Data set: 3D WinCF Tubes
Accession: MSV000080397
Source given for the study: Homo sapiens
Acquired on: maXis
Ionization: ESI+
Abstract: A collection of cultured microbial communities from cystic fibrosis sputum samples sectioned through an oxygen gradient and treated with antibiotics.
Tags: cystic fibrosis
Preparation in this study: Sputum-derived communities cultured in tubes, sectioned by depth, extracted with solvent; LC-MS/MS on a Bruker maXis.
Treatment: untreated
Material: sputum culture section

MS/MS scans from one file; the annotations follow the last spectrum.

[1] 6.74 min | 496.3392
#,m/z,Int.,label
1,63.8945,3,
2,85.0261,3,
3,86.0927,5,
4,87.1082,3,
5,104.1051,24,
6,105.1157,3,
7,115.0346,3,
8,124.9988,14,C2H6O4P+
9,135.1163,4,
10,143.0085,3,
11,153.1254,4,
12,166.0626,6,C5H13NO3P+
13,169.0295,3,
14,173.0889,3,
15,181.0211,3,
16,181.1548,3,
17,182.0228,3,
18,184.0722,100,
19,185.0762,5,
20,210.0810,3,
21,258.1043,4,
22,274.9938,3,
23,313.2719,10,C19H37O3+
24,314.2733,4,
25,437.2053,4,
26,450.9022,3,
27,478.3301,5,C24H49NO6P+ (loss of H2O)
28,496.3412,7,C24H51NO7P+ (precursor)
[2] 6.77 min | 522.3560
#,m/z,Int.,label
1,86.0949,7,C5H12N+
2,100.9510,8,
3,111.9616,6,
4,124.9974,6,
5,135.1301,12,
6,155.0055,8,
7,163.2118,5,
8,173.0172,20,
9,184.0731,100,
10,185.0729,13,
11,193.7682,8,
12,203.1065,8,C13H15O2+
13,292.9125,7,
14,314.2695,8,C18H36NO3+
15,322.0987,6,
16,327.1955,8,
17,337.2608,7,
18,339.2882,20,C21H39O3+
19,340.2903,7,
20,351.1435,9,
21,379.9994,6,
22,413.2834,6,C23H42O4P+
23,423.1660,6,
24,425.3156,6,C25H46O3P+ (loss of CH7NO4)
25,460.2703,6,
26,483.1598,8,
27,511.2011,7,
28,522.3587,6,C26H53NO7P+ (precursor)
[3] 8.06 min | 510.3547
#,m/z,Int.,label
1,82.0716,17,
2,95.0866,14,
3,97.0957,13,
4,106.0676,13,
5,109.0964,10,
6,110.1037,14,
7,124.0165,12,
8,125.1314,10,C9H17+
9,127.1497,16,
10,132.9850,12,
11,142.0165,11,
12,155.0070,26,
13,172.1355,10,
14,182.0924,13,C6H17NO3P+
15,232.0644,10,
16,239.1555,11,
17,255.2495,11,
18,255.9328,13,
19,286.1276,11,
20,338.3372,29,
21,338.3899,14,
22,361.1393,10,
23,369.3340,100,C23H45O3+
24,370.3380,27,
25,370.3736,11,
26,371.3395,13,
27,372.2429,9,
28,424.1604,15,
[4] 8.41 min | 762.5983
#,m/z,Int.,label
1,86.0962,11,C5H12N+
2,101.0689,11,
3,124.9980,12,C2H6O4P+
4,140.0641,18,
5,141.1578,12,
6,149.1250,11,
7,151.1173,11,
8,163.1484,10,C12H19+
9,178.8238,10,
10,184.0720,100,
11,185.0744,16,
12,204.0852,20,C8H14NO5+
13,237.2594,15,
14,247.1276,11,
15,264.2657,18,C18H34N+
16,274.0944,10,
17,309.0162,10,
18,318.6936,10,
19,328.2320,11,
20,497.2744,10,
21,511.3091,10,
22,575.4999,20,
23,576.5122,10,C33H71NO4P+
24,578.5188,12,
25,619.5686,16,C40H75O4+
26,670.5103,10,
27,760.5027,22,
28,762.5961,15,C42H85NO8P+ (precursor)
[5] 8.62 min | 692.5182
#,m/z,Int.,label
1,95.0828,11,
2,97.0997,10,C7H13+
3,99.1120,10,
4,124.9958,10,
5,169.1570,10,C11H21O+
6,184.0699,61,
7,184.1180,10,
8,185.0768,10,
9,211.2033,13,C14H27O+
10,219.2122,10,
11,239.2309,29,
12,265.2515,18,C18H33O+
13,280.2630,16,C18H34NO+
14,282.2809,9,
15,313.2713,12,C19H37O3+
16,380.2904,12,
17,388.0634,10,
18,404.0452,12,
19,434.9424,11,
20,439.2063,10,
21,451.3202,12,C23H48O6P+
22,549.4859,45,C35H65O4+
23,550.4828,26,C34H64NO4+
24,550.5234,11,
25,551.5046,100,C35H67O4+
26,552.4991,27,C34H66NO4+
27,553.5171,17,C35H69O4+
28,690.4763,11,
[6] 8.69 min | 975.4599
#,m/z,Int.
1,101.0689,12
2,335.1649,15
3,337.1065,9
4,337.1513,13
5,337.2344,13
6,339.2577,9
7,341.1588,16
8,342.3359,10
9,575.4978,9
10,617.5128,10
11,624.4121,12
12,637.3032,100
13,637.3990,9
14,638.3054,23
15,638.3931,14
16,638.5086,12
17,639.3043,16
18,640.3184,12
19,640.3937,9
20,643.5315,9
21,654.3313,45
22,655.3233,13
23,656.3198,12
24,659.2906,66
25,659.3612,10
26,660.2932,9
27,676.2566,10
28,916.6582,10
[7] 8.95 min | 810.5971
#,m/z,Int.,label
1,123.0345,3,
2,124.9959,7,
3,146.9805,35,C2H5NaO4P+
4,147.0668,4,
5,148.9819,4,
6,184.0723,100,
7,185.0773,6,
8,244.1317,4,
9,282.2772,6,C18H36NO+
10,314.0830,4,
11,337.2708,5,
12,467.2567,6,
13,557.3693,4,
14,587.3375,4,
15,605.5478,9,
16,606.5430,5,
17,626.5730,7,
18,627.5322,14,
19,627.5964,7,
20,628.5318,6,
21,629.4823,4,
22,705.6267,4,
23,750.5855,9,
24,751.5246,15,C41H77NaO8P+ (loss of C3H9N)
25,751.5734,7,
26,752.5287,7,
27,753.5463,5,
28,810.5953,28,
[8] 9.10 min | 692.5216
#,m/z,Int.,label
1,94.0814,13,
2,109.0963,12,
3,117.0914,10,C6H13O2+
4,123.1142,10,
5,124.9958,19,
6,147.1194,11,
7,184.0714,48,
8,185.0930,10,C6H18O4P+
9,206.1579,10,
10,215.1797,10,C16H23+
11,233.1693,16,
12,236.1951,10,
13,239.2343,15,C16H31O+
14,282.3206,12,
15,311.3060,11,
16,312.2818,11,
17,313.2717,22,C19H37O3+
18,349.3006,11,
19,530.5137,12,C32H68NO4+
20,533.4434,10,
21,549.4855,49,C35H65O4+
22,550.4880,30,
23,551.5010,100,C35H67O4+
24,552.5051,39,
25,553.5155,13,C35H69O4+
26,680.4716,11,
27,689.4094,10,
28,689.4917,47,
[9] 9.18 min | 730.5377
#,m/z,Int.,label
1,97.0984,11,
2,125.0891,12,
3,137.1433,12,
4,148.9939,12,
5,164.0051,11,
6,184.0715,100,
7,185.0751,11,
8,193.9509,11,
9,251.2288,12,
10,263.2349,14,C18H31O+
11,283.1426,11,C15H24O3P+
12,307.2963,16,C21H39O+
13,308.2897,11,
14,317.2047,13,
15,338.7775,14,
16,339.2906,27,
17,471.1578,11,
18,535.4605,11,
19,575.4995,11,C37H67O4+
20,575.5931,13,
21,589.5162,60,C38H69O4+
22,589.6203,16,
23,590.5189,22,
24,593.5100,12,C37H69O5+
25,633.5754,12,
26,686.5063,12,C38H73NO7P+ (loss of C2H4O)
27,687.3071,11,
28,727.6835,14,
[10] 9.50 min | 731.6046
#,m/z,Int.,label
1,95.0848,4,
2,104.1052,3,
3,121.0985,3,
4,125.0013,3,
5,146.9818,4,
6,166.0381,4,
7,175.1296,4,
8,184.0718,100,
9,185.0769,9,
10,247.2460,4,
11,251.0842,4,
12,251.2354,4,
13,299.0550,3,
14,325.2714,6,C20H37O3+
15,340.2943,6,
16,341.3219,4,
17,381.3146,4,
18,382.3051,4,C19H45NO4P+
19,493.3463,4,
20,561.5730,4,C37H73N2O+
21,589.5229,16,
22,590.5212,10,
23,591.5257,5,
24,591.5656,5,
25,617.5109,5,
26,643.5195,4,
27,729.5750,4,
28,731.6066,6,C41H84N2O6P+ (precursor)
[11] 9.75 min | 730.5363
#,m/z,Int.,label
1,60.0206,5,
2,86.0964,4,
3,98.1053,3,
4,104.0931,5,
5,111.1116,4,
6,123.9204,4,
7,124.9991,4,
8,125.0938,4,
9,133.0609,4,
10,135.1141,7,
11,149.1276,7,
12,164.0039,6,
13,184.0715,100,
14,185.0768,7,
15,266.3051,4,
16,294.2721,4,
17,319.0562,4,
18,394.3863,4,
19,401.2455,3,
20,589.2330,4,
21,589.5170,30,C38H69O4+
22,589.5687,7,
23,590.5215,14,
24,591.5034,4,
25,591.5506,4,
26,611.2848,4,
27,660.5829,5,
28,686.4395,5,
[12] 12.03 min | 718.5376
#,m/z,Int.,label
1,82.0701,11,
2,95.0830,16,
3,115.0734,9,
4,123.9715,9,
5,132.0335,9,
6,137.1275,16,
7,138.1317,9,
8,175.1326,8,C9H19O3+
9,200.1154,11,
10,265.2536,15,C18H33O+
11,282.2816,12,
12,302.1854,9,C15H29NO3P+
13,314.2848,10,C22H36N+
14,319.2557,9,
15,367.3458,11,
16,371.9643,9,
17,533.3762,8,
18,545.3610,9,C29H54O7P+
19,575.5059,43,C37H67O4+
20,576.5064,14,
21,577.5180,100,C37H69O4+
22,577.5906,13,
23,578.5253,48,C33H73NO4P+
24,579.5248,9,
25,605.6008,8,
26,657.5784,8,
27,715.5858,12,
28,716.5790,18,
[13] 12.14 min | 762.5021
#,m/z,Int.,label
1,101.0705,16,
2,167.9771,21,
3,169.0566,12,
4,176.9830,13,
5,184.0718,14,
6,185.9952,15,C6H5NO4P+
7,199.0032,18,
8,240.1101,12,
9,254.2952,11,
10,283.0465,12,
11,299.0625,11,
12,301.0523,14,
13,302.0608,13,
14,303.0601,14,C12H16O7P+
15,355.8821,13,
16,359.0356,11,
17,411.2988,12,C24H44O3P+
18,415.0323,11,
19,563.3892,12,
20,603.4471,15,
21,609.3899,12,C34H58O7P+
22,631.5176,12,
23,643.5133,12,
24,672.5521,12,
25,759.5747,17,
26,760.4906,23,
27,760.5877,14,
28,762.5048,100,C43H73NO8P+ (precursor)
[14] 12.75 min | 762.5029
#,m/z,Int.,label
1,44.9969,14,CHO2+
2,87.0417,25,
3,97.0979,17,
4,99.0825,16,
5,101.0691,21,
6,157.1218,14,C9H17O2+
7,158.9644,42,
8,167.9785,17,
9,184.0719,26,
10,197.0757,16,
11,226.9498,13,
12,327.2325,17,C22H31O2+
13,332.2536,14,
14,341.2161,18,
15,410.7467,15,
16,441.3095,14,C25H46O4P+
17,459.2274,15,C26H36O5P+
18,506.2593,27,
19,520.4444,14,C29H63NO4P+
20,527.8444,17,
21,575.4953,14,
22,576.5040,16,
23,605.4020,14,
24,623.4967,14,
25,652.5817,20,
26,760.4777,52,
27,760.6270,24,
28,762.5020,100,C43H73NO8P+ (precursor)

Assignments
1 (496.3392): Tentative: LPC 16:0 (C24H50NO7P, [M+H]+).
2 (522.3560): Composition C26H53NO7P+; not identified further. (p = 0.97)
3 (510.3547): [M+H]+ of LPE 20:0, C25H52NO7P (rule-based lipid annotation). The spectrum gives chain length, not branching or attachment site.
4 (762.5983): Lipid: PC 34:0 (C42H84NO8P, [M+H]+).
5 (692.5182): Composition C37H75NO8P+; not identified further. (p = 1.00)
6 (975.4599): No confident match or formula.
7 (810.5971): Composition C44H86NNaO8P+; not identified further. Likely class: Glycerophospholipids. (p = 0.95)
8 (692.5216): Composition C37H75NO8P+; not identified further. (p = 0.97)
9 (730.5377): Composition C40H77NO8P+; not identified further. (p = 0.92)
10 (731.6046): Composition C41H84N2O6P+; not identified further. (p = 0.99)
11 (730.5363): Composition C40H77NO8P+; not identified further. Likely class: Glycerophospholipids. (p = 0.99)
12 (718.5376): Level 3: PE 34:1 | C39H76NO8P | [M+H]+. Sum composition; the individual chains are not resolved.
13 (762.5021): Level 4: C43H73NO8P+.
14 (762.5029): The ion is best explained as C43H73NO8P+.
